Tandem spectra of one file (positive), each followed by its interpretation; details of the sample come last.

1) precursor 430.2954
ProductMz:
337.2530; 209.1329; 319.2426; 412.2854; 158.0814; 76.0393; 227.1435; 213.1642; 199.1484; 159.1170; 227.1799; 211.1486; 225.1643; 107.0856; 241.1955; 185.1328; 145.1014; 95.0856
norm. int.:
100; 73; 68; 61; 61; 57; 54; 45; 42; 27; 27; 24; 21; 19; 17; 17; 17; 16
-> The ion is C26H40NO4+. Class: Steroids and steroid derivatives. Confidence 1.00. Elutes at 447 s.
Annotated peaks: 412.2854 C26H38NO3+ loss of H2O; 337.2530 C24H33O+ loss of C2H7NO3; 319.2426 C24H31+; 241.1955 C18H25+; 227.1799 C17H23+; 227.1435 C16H19O+; 225.1643 C17H21+; 213.1642 C16H21+; 211.1486 C16H19+; 209.1329 C16H17+; 199.1484 C15H19+; 185.1328 C14H17+; 159.1170 C12H15+; 158.0814 C7H12NO3+; 145.1014 C11H13+; 107.0856 C8H11+; 95.0856 C7H11+; 76.0393 C2H6NO2+

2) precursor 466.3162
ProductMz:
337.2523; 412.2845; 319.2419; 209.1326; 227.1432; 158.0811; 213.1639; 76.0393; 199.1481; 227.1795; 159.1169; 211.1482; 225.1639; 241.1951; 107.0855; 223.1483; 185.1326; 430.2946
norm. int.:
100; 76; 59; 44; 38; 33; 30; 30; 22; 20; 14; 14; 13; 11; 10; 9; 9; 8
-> C26H43NO6, seen as [M+H]+. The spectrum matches glycocholic acid, O=C(O)CNC(=O)CCC(C)C1CCC2C3C(O)CC4CC(O)CCC4(C)C3CC(O)C12C (MSI level 2). Elutes at 447 s.
Annotated peaks: 430.2946 C26H40NO4+ loss of 2 H2O; 412.2845 C26H38NO3+ loss of 3 H2O; 337.2523 C24H33O+; 319.2419 C24H31+; 241.1951 C18H25+; 227.1795 C17H23+; 227.1432 C16H19O+; 225.1639 C17H21+; 223.1483 C17H19+; 213.1639 C16H21+; 211.1482 C16H19+; 209.1326 C16H17+; 199.1481 C15H19+; 185.1326 C14H17+; 159.1169 C12H15+; 158.0811 C7H12NO3+; 107.0855 C8H11+; 76.0393 C2H6NO2+

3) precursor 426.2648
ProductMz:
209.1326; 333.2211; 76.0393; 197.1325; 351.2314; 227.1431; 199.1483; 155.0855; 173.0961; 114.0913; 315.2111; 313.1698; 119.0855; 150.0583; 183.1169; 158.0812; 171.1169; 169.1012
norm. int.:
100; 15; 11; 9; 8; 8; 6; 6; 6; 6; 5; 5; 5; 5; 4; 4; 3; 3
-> The ion is C26H36NO4+. Confidence 0.93. Elutes at 443 s.
Annotated peaks: 351.2314 C24H31O2+ loss of C2H5NO2; 333.2211 C24H29O+ loss of C2H7NO3; 315.2111 C24H27+; 227.1431 C16H19O+; 209.1326 C16H17+; 199.1483 C15H19+; 197.1325 C15H17+; 173.0961 C12H13O+; 155.0855 C12H11+; 119.0855 C9H11+; 114.0913 C6H12NO+; 76.0393 C2H6NO2+

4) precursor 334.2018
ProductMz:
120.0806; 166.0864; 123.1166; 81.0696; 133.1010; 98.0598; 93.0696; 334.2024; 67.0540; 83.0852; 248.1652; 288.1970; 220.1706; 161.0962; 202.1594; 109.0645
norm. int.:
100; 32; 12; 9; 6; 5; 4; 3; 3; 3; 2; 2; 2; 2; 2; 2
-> Level 3: related to FA 16:1;O amide of phenylalanine, with -C6H12 (-84.0939 Da). (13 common, 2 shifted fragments) That gives C19H27NO4 ([M+H]+). Most simply C6H12 fewer (shorter chain), position undetermined. The link is tentative. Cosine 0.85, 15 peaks. Elutes at 444 s.
Annotated peaks: 334.2024 C19H28NO4+ (precursor); 288.1970 C18H26NO2+ loss of CH2O2; 166.0864 C9H12NO2+; 133.1010 C10H13+; 123.1166 C9H15+; 120.0806 C8H10N+; 93.0696 C7H9+; 83.0852 C6H11+; 81.0696 C6H9+; 67.0540 C5H7+

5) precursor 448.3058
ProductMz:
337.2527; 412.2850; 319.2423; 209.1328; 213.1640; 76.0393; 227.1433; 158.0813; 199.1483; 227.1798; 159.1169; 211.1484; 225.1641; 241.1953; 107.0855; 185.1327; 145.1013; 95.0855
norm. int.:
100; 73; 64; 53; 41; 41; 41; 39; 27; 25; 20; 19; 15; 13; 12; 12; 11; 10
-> The ion is C26H42NO5+. Confidence 1.00. Elutes at 447 s.
Annotated peaks: 412.2850 C26H38NO3+ loss of 2 H2O; 337.2527 C24H33O+; 319.2423 C24H31+; 241.1953 C18H25+; 227.1798 C17H23+; 227.1433 C16H19O+; 225.1641 C17H21+; 213.1640 C16H21+; 211.1484 C16H19+; 209.1328 C16H17+; 199.1483 C15H19+; 185.1327 C14H17+; 159.1169 C12H15+; 158.0813 C7H12NO3+; 145.1013 C11H13+; 107.0855 C8H11+; 95.0855 C7H11+; 76.0393 C2H6NO2+

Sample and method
Organism or sample type: Burkholderia
Mass spectrometer: Orbitrap ID-X
Preparation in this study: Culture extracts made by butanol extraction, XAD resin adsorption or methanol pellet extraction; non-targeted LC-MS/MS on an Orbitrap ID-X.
Medium: 2S4G
Extract: butanol
Method: Orbitrap ID-X LC-MS/MS
Title: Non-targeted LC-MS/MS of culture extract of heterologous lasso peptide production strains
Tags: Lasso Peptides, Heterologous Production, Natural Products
